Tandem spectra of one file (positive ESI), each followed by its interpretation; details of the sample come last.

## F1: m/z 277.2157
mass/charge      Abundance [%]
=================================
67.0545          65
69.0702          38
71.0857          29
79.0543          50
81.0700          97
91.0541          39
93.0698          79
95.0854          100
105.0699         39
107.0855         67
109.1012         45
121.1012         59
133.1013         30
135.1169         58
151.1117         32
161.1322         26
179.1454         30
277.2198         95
No annotation. It comes off at 5.3 min.

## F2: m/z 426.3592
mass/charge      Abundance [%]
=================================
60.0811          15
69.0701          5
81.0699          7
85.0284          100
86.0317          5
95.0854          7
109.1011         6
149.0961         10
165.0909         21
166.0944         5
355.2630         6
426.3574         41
[M+H]+ of CAR 18:1, C25H47NO4 (rule-based lipid annotation). It comes off at 5.3 min.
Assigned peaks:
60.0811: C3H10N+
69.0701: C5H9+
81.0699: C6H9+
85.0284: C4H5O2+
95.0854: C7H11+
109.1011: C8H13+
149.0961: C10H13O+
165.0909: C10H13O2+
426.3574: C25H48NO4+ (precursor)

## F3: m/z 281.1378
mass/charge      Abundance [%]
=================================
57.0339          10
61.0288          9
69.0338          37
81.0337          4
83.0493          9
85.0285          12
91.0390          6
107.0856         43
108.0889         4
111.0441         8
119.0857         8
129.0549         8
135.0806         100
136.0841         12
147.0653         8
Ion formula C15H21O5+; adduct and structure open. Confidence 1.00. It comes off at 4.9 min.
Structure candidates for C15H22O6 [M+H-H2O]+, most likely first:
0.27 Cc1ccc(C2OC(CO)C(O)C(C(O)CO)O2)cc1C
0.09 Cc1ccc(C2OCC(O)C(C(O)C(O)CO)O2)cc1C
0.07 Cc1ccc(C2OCC(O)C(C(O)C(O)CO)O2)c(C)c1
0.57 other
Assigned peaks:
57.0339: C3H5O+
61.0288: C2H5O2+
69.0338: C4H5O+
81.0337: C5H5O+
83.0493: C5H7O+ (C10H14O4 lost)
85.0285: C4H5O2+ (C11H16O3 lost)
91.0390: C3H7O3+ (C12H14O2 lost)
107.0856: C8H11+ (C7H10O5 lost)
111.0441: C6H7O2+ (C9H14O3 lost)
119.0857: C9H11+ (C6H10O5 lost)
129.0549: C6H9O3+ (C9H12O2 lost)
135.0806: C9H11O+ (C6H10O4 lost)
147.0653: C6H11O4+ (C9H10O lost)

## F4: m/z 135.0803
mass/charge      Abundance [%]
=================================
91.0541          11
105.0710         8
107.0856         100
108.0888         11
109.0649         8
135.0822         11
Ion formula C9H11O+; adduct and structure open. Class: Benzene and substituted derivatives. Confidence 1.00. May be an in-source fragment of F3. It comes off at 4.9 min.
Assigned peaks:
91.0541: C7H7+ (C2H4O lost)
107.0856: C8H11+ (CO lost)
109.0649: C7H9O+ (C2H2 lost)

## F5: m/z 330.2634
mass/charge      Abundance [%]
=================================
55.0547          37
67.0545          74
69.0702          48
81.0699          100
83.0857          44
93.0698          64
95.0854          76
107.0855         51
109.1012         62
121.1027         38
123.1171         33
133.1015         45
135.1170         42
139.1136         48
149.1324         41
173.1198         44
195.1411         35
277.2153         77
Ion formula C18H36NO4+; adduct and structure open. Confidence 1.00. It comes off at 5.0 min.
Assigned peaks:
55.0547: C4H7+
67.0545: C5H7+
69.0702: C5H9+
81.0699: C6H9+
83.0857: C6H11+
93.0698: C7H9+
95.0854: C7H11+
107.0855: C8H11+
109.1012: C8H13+
123.1171: C9H15+
133.1015: C10H13+ (C8H23NO4 lost)
135.1170: C10H15+ (C8H21NO4 lost)
149.1324: C11H17+ (C7H19NO4 lost)
173.1198: C12H15N+•
277.2153: C18H29O2+ (2 H2O + NH3 lost)

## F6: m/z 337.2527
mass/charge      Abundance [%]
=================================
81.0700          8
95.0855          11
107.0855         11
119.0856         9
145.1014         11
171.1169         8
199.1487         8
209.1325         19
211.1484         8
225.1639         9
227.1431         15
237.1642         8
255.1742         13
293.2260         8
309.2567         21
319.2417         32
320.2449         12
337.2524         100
Ion formula C24H33O+; adduct and structure open. May be an in-source fragment. Confidence 0.90. It comes off at 4.8 min.
Assigned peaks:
81.0700: C6H9+
95.0855: C7H11+
107.0855: C8H11+
119.0856: C9H11+
145.1014: C11H13+ (C13H20O lost)
171.1169: C13H15+ (C11H18O lost)
199.1487: C15H19+ (C9H14O lost)
209.1325: C16H17+ (C8H16O lost)
211.1484: C16H19+ (C8H14O lost)
225.1639: C17H21+ (C7H12O lost)
227.1431: C16H19O+ (C8H14 lost)
237.1642: C18H21+ (C6H12O lost)
255.1742: C18H23O+ (C6H10 lost)
293.2260: C22H29+ (C2H4O lost)
309.2567: C23H33+ (CO lost)
319.2417: C24H31+ (H2O lost)
337.2524: C24H33O+ (precursor)

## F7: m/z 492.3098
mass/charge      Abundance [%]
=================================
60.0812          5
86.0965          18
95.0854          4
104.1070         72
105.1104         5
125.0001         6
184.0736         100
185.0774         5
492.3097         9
LPC 16:2, C24H46NO7P, [M+H]+; lysophosphatidylcholine by its class-specific fragments. It comes off at 4.9 min.
Assigned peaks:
60.0812: C3H10N+
86.0965: C5H12N+
95.0854: C7H11+
104.1070: C5H14NO+
125.0001: C2H6O4P+
184.0736: C5H15NO4P+
492.3097: C24H47NO7P+ (precursor)

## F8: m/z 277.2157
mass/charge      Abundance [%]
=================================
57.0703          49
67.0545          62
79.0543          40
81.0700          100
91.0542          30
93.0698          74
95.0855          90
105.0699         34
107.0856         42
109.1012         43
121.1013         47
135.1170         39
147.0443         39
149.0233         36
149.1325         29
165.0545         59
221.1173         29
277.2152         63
Ion formula C18H29O2+; adduct and structure open. Confidence 1.00. It comes off at 5.1 min.
Assigned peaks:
57.0703: C4H9+
67.0545: C5H7+
79.0543: C6H7+ (C12H22O2 lost)
81.0700: C6H9+ (C12H20O2 lost)
91.0542: C7H7+ (C11H22O2 lost)
93.0698: C7H9+ (C11H20O2 lost)
95.0855: C7H11+ (C11H18O2 lost)
105.0699: C8H9+ (C10H20O2 lost)
107.0856: C8H11+ (C10H18O2 lost)
109.1012: C8H13+ (C10H16O2 lost)
121.1013: C9H13+ (C9H16O2 lost)
135.1170: C10H15+ (C8H14O2 lost)
149.1325: C11H17+ (C7H12O2 lost)
277.2152: C18H29O2+ (precursor)

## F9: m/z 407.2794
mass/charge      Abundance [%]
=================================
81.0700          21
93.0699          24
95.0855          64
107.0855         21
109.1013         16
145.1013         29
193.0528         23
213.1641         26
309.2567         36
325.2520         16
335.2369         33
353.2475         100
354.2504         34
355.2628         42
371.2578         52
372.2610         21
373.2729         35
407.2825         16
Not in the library, but it fragments like 12-Ketolithocholic acid (CC(CCC(=O)O)C1CCC2C3CCC4CC(O)CCC4(C)C3CC(=O)C12C) offset by +15.9949 = +O. Likely C24H38O5, observed as [M+H]+. The formula is firmer than the structure. It comes off at 5.0 min.
Assigned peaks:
81.0700: C6H9+
93.0699: C7H9+
95.0855: C7H11+
107.0855: C8H11+
109.1013: C8H13+
145.1013: C11H13+
213.1641: C16H21+ (C8H18O5 lost)
309.2567: C23H33+ (CH6O5 lost)
325.2520: C23H33O+ (CH6O4 lost)
335.2369: C24H31O+ (H8O4 lost)
353.2475: C24H33O2+ (3 H2O lost)
371.2578: C24H35O3+ (2 H2O lost)
407.2825: C24H39O5+ (precursor)

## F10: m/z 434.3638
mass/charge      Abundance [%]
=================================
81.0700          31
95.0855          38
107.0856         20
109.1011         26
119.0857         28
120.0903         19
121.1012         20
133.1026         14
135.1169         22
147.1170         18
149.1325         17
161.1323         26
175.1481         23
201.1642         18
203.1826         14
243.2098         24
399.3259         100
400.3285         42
Ion formula C27H48NO3+; adduct and structure open. Confidence 1.00. It comes off at 5.1 min.
Structure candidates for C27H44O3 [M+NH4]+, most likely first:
0.30 3-hydroxy-5-cholestenoic acid, CC(CCCC(C)C1CCC2C3CC=C4CC(O)CCC4(C)C3CCC12C)C(=O)O
0.70 other
Assigned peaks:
81.0700: C6H9+
95.0855: C7H11+
107.0856: C8H11+
109.1011: C8H13+
119.0857: C9H11+
121.1012: C9H13+
135.1169: C10H15+
147.1170: C11H15+
149.1325: C11H17+
161.1323: C12H17+
175.1481: C13H19+
201.1642: C15H21+
243.2098: C18H27+ (C9H21NO3 lost)
399.3259: C27H43O2+ (H2O + NH3 lost)

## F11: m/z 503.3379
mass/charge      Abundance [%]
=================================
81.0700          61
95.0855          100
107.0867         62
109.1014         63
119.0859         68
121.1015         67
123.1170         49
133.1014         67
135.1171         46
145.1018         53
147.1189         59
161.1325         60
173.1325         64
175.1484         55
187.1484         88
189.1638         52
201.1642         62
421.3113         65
C30H47O6+; most likely C30H46O6 as [M+H]+. No structure assigned. Confidence 0.81. It comes off at 4.8 min.
Assigned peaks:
81.0700: C6H9+
95.0855: C7H11+
109.1014: C8H13+
119.0859: C9H11+
121.1015: C9H13+
123.1170: C9H15+
133.1014: C10H13+
135.1171: C10H15+
145.1018: C11H13+
161.1325: C12H17+
173.1325: C13H17+
175.1484: C13H19+
187.1484: C14H19+
189.1638: C14H21+
201.1642: C15H21+
421.3113: C29H41O2+ (CH6O4 lost)

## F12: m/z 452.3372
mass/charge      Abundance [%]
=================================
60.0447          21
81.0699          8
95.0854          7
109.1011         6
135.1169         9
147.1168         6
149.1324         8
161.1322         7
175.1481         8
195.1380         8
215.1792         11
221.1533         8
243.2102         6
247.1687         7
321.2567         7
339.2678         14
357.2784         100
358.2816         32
Ion formula C26H46NO5+; adduct and structure open. Class: Steroids and steroid derivatives. Confidence 0.99. It comes off at 5.0 min.
Assigned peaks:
81.0699: C6H9+
95.0854: C7H11+
109.1011: C8H13+
135.1169: C10H15+
147.1168: C11H15+
149.1324: C11H17+
161.1322: C12H17+
175.1481: C13H19+
195.1380: C12H19O2+
215.1792: C16H23+
221.1533: C14H21O2+
243.2102: C18H27+
247.1687: C16H23O2+
321.2567: C24H33+ (C2H13NO5 lost)
339.2678: C24H35O+ (C2H11NO4 lost)
357.2784: C24H37O2+ (C2H9NO3 lost)

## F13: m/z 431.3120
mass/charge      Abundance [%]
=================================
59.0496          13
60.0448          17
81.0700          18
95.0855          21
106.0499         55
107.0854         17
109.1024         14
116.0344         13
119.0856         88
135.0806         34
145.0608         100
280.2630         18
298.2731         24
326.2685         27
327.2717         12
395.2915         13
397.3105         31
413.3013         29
C22H43N2O6+; most likely C22H42N2O6 as [M+H]+. No structure assigned. Confidence 0.99. It comes off at 5.2 min.
Structure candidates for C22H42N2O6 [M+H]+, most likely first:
0.17 N-3-hydroxy-13-methyl-hexadecanoyl glycyl-serine, CC(C)CCCCCCCCCCCC(O)CC(=O)NCC(=O)NC(CO)C(=O)O
0.03 CCCCCCCCCCCCCCC(O)CC(=O)NCC(=O)NC(CO)C(=O)O (in silico)
0.80 other
Assigned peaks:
59.0496: C3H7O+
60.0448: C2H6NO+
81.0700: C6H9+
95.0855: C7H11+
106.0499: C3H8NO3+
107.0854: C8H11+
116.0344: C4H6NO3+
119.0856: C9H11+
135.0806: C9H11O+
145.0608: C5H9N2O3+
280.2630: C18H34NO+ (C4H9NO5 lost)
298.2731: C18H36NO2+ (C4H7NO4 lost)
326.2685: C19H36NO3+ (C3H7NO3 lost)
395.2915: C22H39N2O4+ (2 H2O lost)
413.3013: C22H41N2O5+ (H2O lost)

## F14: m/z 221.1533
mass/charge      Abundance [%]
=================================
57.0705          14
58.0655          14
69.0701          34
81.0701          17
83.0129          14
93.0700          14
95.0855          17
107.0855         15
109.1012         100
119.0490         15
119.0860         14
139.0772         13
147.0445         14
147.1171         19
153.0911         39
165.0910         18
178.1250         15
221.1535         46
Ion formula C14H21O2+; adduct and structure open. Confidence 1.00. It comes off at 5.1 min.
Assigned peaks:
57.0705: C4H9+ (C10H12O2 lost)
69.0701: C5H9+ (C9H12O2 lost)
81.0701: C6H9+ (C8H12O2 lost)
83.0129: C4H3O2+ (C10H18 lost)
93.0700: C7H9+ (C7H12O2 lost)
95.0855: C7H11+ (C7H10O2 lost)
107.0855: C8H11+ (C6H10O2 lost)
109.1012: C8H13+ (C6H8O2 lost)
119.0490: C8H7O+ (C6H14O lost)
119.0860: C9H11+ (C5H10O2 lost)
147.1171: C11H15+ (C3H6O2 lost)
153.0911: C9H13O2+ (C5H8 lost)
165.0910: C10H13O2+ (C4H8 lost)
221.1535: C14H21O2+ (precursor)

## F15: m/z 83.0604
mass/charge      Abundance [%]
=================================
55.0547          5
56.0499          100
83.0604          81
Ion formula C4H7N2+; adduct and structure open. May be an in-source fragment. Confidence 0.92. It comes off at 5.3 min.
Assigned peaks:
56.0499: C3H6N+ (HCN lost)
83.0604: C4H7N2+ (precursor)

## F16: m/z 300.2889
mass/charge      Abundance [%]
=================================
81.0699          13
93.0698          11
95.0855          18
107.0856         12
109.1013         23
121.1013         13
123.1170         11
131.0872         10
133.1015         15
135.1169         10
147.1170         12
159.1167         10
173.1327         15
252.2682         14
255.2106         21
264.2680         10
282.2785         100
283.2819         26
Ion formula C18H38NO2+; adduct and structure open. Confidence 0.99. It comes off at 5.0 min.
Assigned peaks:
81.0699: C6H9+
93.0698: C7H9+
95.0855: C7H11+
107.0856: C8H11+ (C10H27NO2 lost)
109.1013: C8H13+ (C10H25NO2 lost)
121.1013: C9H13+ (C9H25NO2 lost)
123.1170: C9H15+ (C9H23NO2 lost)
133.1015: C10H13+ (C8H25NO2 lost)
135.1169: C10H15+ (C8H23NO2 lost)
147.1170: C11H15+ (C7H23NO2 lost)
252.2682: C17H34N+ (CH4O2 lost)
264.2680: C18H34N+ (2 H2O lost)
282.2785: C18H36NO+ (H2O lost)

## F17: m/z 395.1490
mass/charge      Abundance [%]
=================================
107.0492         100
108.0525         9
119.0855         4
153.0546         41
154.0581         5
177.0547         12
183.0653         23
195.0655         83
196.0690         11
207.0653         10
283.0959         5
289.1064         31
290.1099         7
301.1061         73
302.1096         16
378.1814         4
C23H23O6+; most likely C23H22O6 as [M+H]+. No structure assigned. Class: Diarylheptanoids. Confidence 1.00. It comes off at 4.9 min.
Structure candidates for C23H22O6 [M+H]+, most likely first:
0.47 COc1cc(O)c(Cc2ccccc2O)c(O)c1C(=O)CCc1ccc(O)cc1
0.53 other
Assigned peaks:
107.0492: C7H7O+
119.0855: C9H11+
153.0546: C8H9O3+
177.0547: C10H9O3+
183.0653: C9H11O4+
195.0655: C10H11O4+
207.0653: C11H11O4+ (C12H12O2 lost)
283.0959: C17H15O4+ (C6H8O2 lost)
289.1064: C16H17O5+ (C7H6O lost)
301.1061: C17H17O5+ (C6H6O lost)

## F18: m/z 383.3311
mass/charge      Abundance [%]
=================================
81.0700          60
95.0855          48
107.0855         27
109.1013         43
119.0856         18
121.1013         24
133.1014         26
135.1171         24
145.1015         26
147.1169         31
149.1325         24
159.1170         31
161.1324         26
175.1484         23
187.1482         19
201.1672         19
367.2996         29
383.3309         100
Ion formula C27H43O+; adduct and structure open. Class: Steroids and steroid derivatives. Confidence 0.99. It comes off at 4.9 min.
Structure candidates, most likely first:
0.10 CC(C=CC1CC1C)C1CCC2C3CCC4=CC(O)CCC4(C)C3CCC12C as [M+H]+
0.07 CC(CO)CC=CC(C)C1CCC2C3=CC=C4CCCCC4(C)C3CCC21C as [M+H]+
0.04 CC(C)C(=O)CCC(C)C1CCC2C3CC=C4C=CCCC4(C)C3CCC12C as [M+H]+
0.03 7-dehydrodesmosterol, CC(C)=CCCC(C)C1CCC2C3=CC=C4CC(O)CCC4(C)C3CCC21C as [M+H]+
0.03 CC(C)=CCC(O)C(C)C1CCC2C3CC=C4CC(O)CCC4(C)C3CCC12C as [M+H-H2O]+
0.73 other
Assigned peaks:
81.0700: C6H9+
95.0855: C7H11+
107.0855: C8H11+
109.1013: C8H13+
119.0856: C9H11+
121.1013: C9H13+
133.1014: C10H13+
135.1171: C10H15+
145.1015: C11H13+
147.1169: C11H15+
149.1325: C11H17+
159.1170: C12H15+
161.1324: C12H17+
175.1484: C13H19+
187.1482: C14H19+ (C13H24O lost)
367.2996: C26H39O+ (CH4 lost)
383.3309: C27H43O+ (precursor)

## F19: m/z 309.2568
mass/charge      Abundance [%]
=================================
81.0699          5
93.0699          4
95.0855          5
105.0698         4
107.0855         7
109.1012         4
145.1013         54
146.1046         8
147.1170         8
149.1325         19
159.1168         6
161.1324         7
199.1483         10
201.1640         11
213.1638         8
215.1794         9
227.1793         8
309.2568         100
Ion formula C23H33+; adduct and structure open. May be an in-source fragment. Confidence 0.91. It comes off at 4.8 min.
Assigned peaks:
81.0699: C6H9+
93.0699: C7H9+
95.0855: C7H11+
105.0698: C8H9+
107.0855: C8H11+
109.1012: C8H13+
145.1013: C11H13+ (C12H20 lost)
147.1170: C11H15+ (C12H18 lost)
149.1325: C11H17+ (C12H16 lost)
159.1168: C12H15+ (C11H18 lost)
161.1324: C12H17+ (C11H16 lost)
199.1483: C15H19+ (C8H14 lost)
201.1640: C15H21+ (C8H12 lost)
213.1638: C16H21+ (C7H12 lost)
215.1794: C16H23+ (C7H10 lost)
227.1793: C17H23+ (C6H10 lost)
309.2568: C23H33+ (precursor)

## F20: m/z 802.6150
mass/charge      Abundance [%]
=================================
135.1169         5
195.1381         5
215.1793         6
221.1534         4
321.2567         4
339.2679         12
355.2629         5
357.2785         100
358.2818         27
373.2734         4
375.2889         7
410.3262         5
Ion formula C48H84NO8+; adduct and structure open. Another ion of the same compound would help confirm this. Confidence 0.96. It comes off at 5.0 min.
Assigned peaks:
135.1169: C10H15+
195.1381: C12H19O2+
215.1793: C16H23+
221.1534: C14H21O2+
321.2567: C24H33+
339.2679: C24H35O+
355.2629: C24H35O2+
357.2785: C24H37O2+
373.2734: C24H37O3+
375.2889: C24H39O3+
410.3262: C24H44NO4+

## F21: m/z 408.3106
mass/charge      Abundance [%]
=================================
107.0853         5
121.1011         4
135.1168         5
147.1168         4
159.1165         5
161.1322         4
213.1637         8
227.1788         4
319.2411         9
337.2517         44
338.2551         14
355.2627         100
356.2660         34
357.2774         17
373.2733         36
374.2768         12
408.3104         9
Ion formula C24H42NO4+; adduct and structure open. Confidence 1.00. It comes off at 5.1 min.
Assigned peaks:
107.0853: C8H11+
121.1011: C9H13+
135.1168: C10H15+
147.1168: C11H15+
159.1165: C12H15+
161.1322: C12H17+
213.1637: C16H21+ (C8H21NO4 lost)
319.2411: C24H31+ (H11NO4 lost)
337.2517: C24H33O+ (H9NO3 lost)
355.2627: C24H35O2+ (2 H2O + NH3 lost)
373.2733: C24H37O3+ (H2O + NH3 lost)
408.3104: C24H42NO4+ (precursor)

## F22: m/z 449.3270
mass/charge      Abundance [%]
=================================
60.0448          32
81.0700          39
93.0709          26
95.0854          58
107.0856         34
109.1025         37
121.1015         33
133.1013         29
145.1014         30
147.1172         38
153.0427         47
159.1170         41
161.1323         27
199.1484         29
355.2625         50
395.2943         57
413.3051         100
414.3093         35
Ion formula C27H45O5+; adduct and structure open. Confidence 1.00. It comes off at 4.7 min.
Assigned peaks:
81.0700: C6H9+
93.0709: C7H9+
95.0854: C7H11+
107.0856: C8H11+
121.1015: C9H13+
133.1013: C10H13+
145.1014: C11H13+
147.1172: C11H15+
159.1170: C12H15+
161.1323: C12H17+
199.1484: C15H19+
355.2625: C24H35O2+ (C3H10O3 lost)
395.2943: C27H39O2+ (3 H2O lost)
413.3051: C27H41O3+ (2 H2O lost)

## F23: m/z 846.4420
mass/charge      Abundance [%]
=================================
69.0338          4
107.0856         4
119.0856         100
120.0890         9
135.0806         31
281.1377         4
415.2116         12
Not annotated. It comes off at 4.9 min.

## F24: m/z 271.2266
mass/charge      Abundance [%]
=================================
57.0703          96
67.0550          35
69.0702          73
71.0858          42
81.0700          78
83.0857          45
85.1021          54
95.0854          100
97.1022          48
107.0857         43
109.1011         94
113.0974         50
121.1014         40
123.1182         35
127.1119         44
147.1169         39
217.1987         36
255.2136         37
Ion formula C16H31O3+; adduct and structure open. Confidence 0.99. It comes off at 5.3 min.
Structure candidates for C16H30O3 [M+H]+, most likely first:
0.14 9-Oxohexadecanoic acid, CCCCCCCC(=O)CCCCCCCC(=O)O
0.05 10-keto palmitic acid, CCCCCCC(=O)CCCCCCCCC(=O)O
0.81 other
Assigned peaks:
57.0703: C4H9+
67.0550: C5H7+
69.0702: C5H9+
71.0858: C5H11+
81.0700: C6H9+ (C10H22O3 lost)
83.0857: C6H11+ (C10H20O3 lost)
85.1021: C6H13+ (C10H18O3 lost)
95.0854: C7H11+ (C9H20O3 lost)
97.1022: C7H13+ (C9H18O3 lost)
107.0857: C8H11+ (C8H20O3 lost)
109.1011: C8H13+ (C8H18O3 lost)
121.1014: C9H13+ (C7H18O3 lost)
127.1119: C8H15O+ (C8H16O2 lost)
147.1169: C11H15+ (C5H16O3 lost)

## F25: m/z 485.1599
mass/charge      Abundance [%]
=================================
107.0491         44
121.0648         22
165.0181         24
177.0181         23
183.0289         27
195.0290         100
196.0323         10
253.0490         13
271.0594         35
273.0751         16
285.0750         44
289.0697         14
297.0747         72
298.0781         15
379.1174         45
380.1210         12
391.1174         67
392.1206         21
C29H25O7+; most likely C29H24O7 as [M+H]+. No structure assigned. Confidence 0.98. It comes off at 5.0 min.
Assigned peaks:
107.0491: C7H7O+
121.0648: C8H9O+
165.0181: C8H5O4+
177.0181: C9H5O4+
183.0289: C8H7O5+
195.0290: C9H7O5+
253.0490: C15H9O4+
271.0594: C15H11O5+
273.0751: C15H13O5+
285.0750: C16H13O5+
289.0697: C15H13O6+ (C14H12O lost)
297.0747: C17H13O5+ (C12H12O2 lost)
379.1174: C22H19O6+ (C7H6O lost)
391.1174: C23H19O6+ (C6H6O lost)

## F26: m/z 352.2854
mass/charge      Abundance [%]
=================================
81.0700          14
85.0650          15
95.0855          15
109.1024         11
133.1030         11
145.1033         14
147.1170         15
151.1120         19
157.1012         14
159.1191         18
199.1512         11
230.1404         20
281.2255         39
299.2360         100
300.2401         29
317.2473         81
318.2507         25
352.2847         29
C21H38NO3+; most likely C21H34O3 as [M+NH4]+. No structure assigned. Class: Steroids and steroid derivatives. Confidence 0.91. It comes off at 4.7 min.
Structure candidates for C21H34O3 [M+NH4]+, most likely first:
0.14 5alpha-pregnan-3alpha,11beta-diol-20-one, CC(=O)C1CCC2C3CCC4CC(O)CCC4(C)C3C(O)CC12C
0.10 CC(=O)C1CCC2C3CC(O)C4CC(O)CCC4(C)C3CCC12C
0.04 3alpha,12alpha-Dihydroxy-5beta-pregnan-20-one, CC(=O)C1CCC2C3CCC4CC(O)CCC4(C)C3CC(O)C12C
0.04 CC(=O)C1(O)CCC2C3CCC4CC(O)CCC4(C)C3CCC21C
0.68 other
Assigned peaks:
81.0700: C6H9+
85.0650: C5H9O+
95.0855: C7H11+
147.1170: C11H15+
151.1120: C10H15O+
157.1012: C12H13+ (C9H25NO3 lost)
281.2255: C21H29+ (H9NO3 lost)
299.2360: C21H31O+ (2 H2O + NH3 lost)
317.2473: C21H33O2+ (H2O + NH3 lost)
352.2847: C21H38NO3+ (precursor)

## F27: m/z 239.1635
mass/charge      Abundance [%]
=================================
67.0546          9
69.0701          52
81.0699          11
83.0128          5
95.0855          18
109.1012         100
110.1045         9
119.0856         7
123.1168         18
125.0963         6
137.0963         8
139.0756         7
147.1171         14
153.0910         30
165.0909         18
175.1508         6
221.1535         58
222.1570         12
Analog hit: 6-[(2Z)-pent-2-en-1-yl]oxan-2-one | CCC=CCC1CCCC(=O)O1 | [M+H]+ | delta +70.0419 | +C4H6O. That gives C14H22O3 ([M+H]+). The link is tentative. It comes off at 5.1 min.
Assigned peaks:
67.0546: C5H7+ (C9H16O3 lost)
69.0701: C5H9+ (C9H14O3 lost)
81.0699: C6H9+ (C8H14O3 lost)
95.0855: C7H11+ (C7H12O3 lost)
109.1012: C8H13+ (C6H10O3 lost)
123.1168: C9H15+ (C5H8O3 lost)
125.0963: C8H13O+ (C6H10O2 lost)
137.0963: C9H13O+ (C5H10O2 lost)
139.0756: C8H11O2+ (C6H12O lost)
153.0910: C9H13O2+ (C5H10O lost)
165.0909: C10H13O2+ (C4H10O lost)
221.1535: C14H21O2+ (H2O lost)

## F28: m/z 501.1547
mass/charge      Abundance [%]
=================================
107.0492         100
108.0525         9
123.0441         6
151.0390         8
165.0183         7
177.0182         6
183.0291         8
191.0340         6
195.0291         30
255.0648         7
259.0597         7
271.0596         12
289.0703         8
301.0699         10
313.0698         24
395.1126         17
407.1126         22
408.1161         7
C29H25O8+; most likely C29H24O8 as [M+H]+. No structure assigned. Class: Diarylheptanoids. Confidence 0.97. It comes off at 4.7 min.
Structure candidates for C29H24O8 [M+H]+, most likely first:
0.13 gericudranin D, O=C1c2c(O)c(Cc3ccc(O)cc3)c(O)c(Cc3ccc(O)cc3)c2OC(c2ccc(O)cc2)C1O
0.87 other
Assigned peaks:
107.0492: C7H7O+
123.0441: C7H7O2+
151.0390: C8H7O3+
165.0183: C8H5O4+
177.0182: C9H5O4+
183.0291: C8H7O5+
191.0340: C10H7O4+
195.0291: C9H7O5+
255.0648: C15H11O4+
259.0597: C14H11O5+
271.0596: C15H11O5+
289.0703: C15H13O6+
301.0699: C16H13O6+
313.0698: C17H13O6+ (C12H12O2 lost)
395.1126: C22H19O7+ (C7H6O lost)
407.1126: C23H19O7+ (C6H6O lost)

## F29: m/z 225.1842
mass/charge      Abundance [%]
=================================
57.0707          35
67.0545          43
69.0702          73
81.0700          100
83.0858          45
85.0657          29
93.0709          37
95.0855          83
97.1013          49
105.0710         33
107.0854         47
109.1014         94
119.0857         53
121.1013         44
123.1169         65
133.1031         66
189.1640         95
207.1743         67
Ion formula C14H25O2+; adduct and structure open. Confidence 1.00. It comes off at 4.7 min.
Assigned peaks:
57.0707: C4H9+ (C10H16O2 lost)
67.0545: C5H7+ (C9H18O2 lost)
69.0702: C5H9+ (C9H16O2 lost)
81.0700: C6H9+ (C8H16O2 lost)
83.0858: C6H11+ (C8H14O2 lost)
85.0657: C5H9O+ (C9H16O lost)
93.0709: C7H9+ (C7H16O2 lost)
95.0855: C7H11+ (C7H14O2 lost)
97.1013: C7H13+ (C7H12O2 lost)
107.0854: C8H11+ (C6H14O2 lost)
109.1014: C8H13+ (C6H12O2 lost)
119.0857: C9H11+ (C5H14O2 lost)
121.1013: C9H13+ (C5H12O2 lost)
123.1169: C9H15+ (C5H10O2 lost)
189.1640: C14H21+ (2 H2O lost)
207.1743: C14H23O+ (H2O lost)

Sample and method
Organism or sample type: Mus musculus
Mass spectrometer: Q-Exactive
Study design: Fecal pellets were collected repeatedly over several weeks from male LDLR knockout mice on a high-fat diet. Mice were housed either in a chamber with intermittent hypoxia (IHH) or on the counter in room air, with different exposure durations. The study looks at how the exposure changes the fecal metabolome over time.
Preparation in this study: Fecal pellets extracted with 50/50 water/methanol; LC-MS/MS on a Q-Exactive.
Medium: high-fat diet
Latitude and longitude as deposited: 32.84 N, 117.26 W
Setting: On counter
Treatment: room air control
Extract: 50/50 water/methanol
Genotype: LDLR knockout
Dose: 8 weeks
Cage: 4
Time: collection 12
Material: feces
Title: Mouse Fecal Metabolites
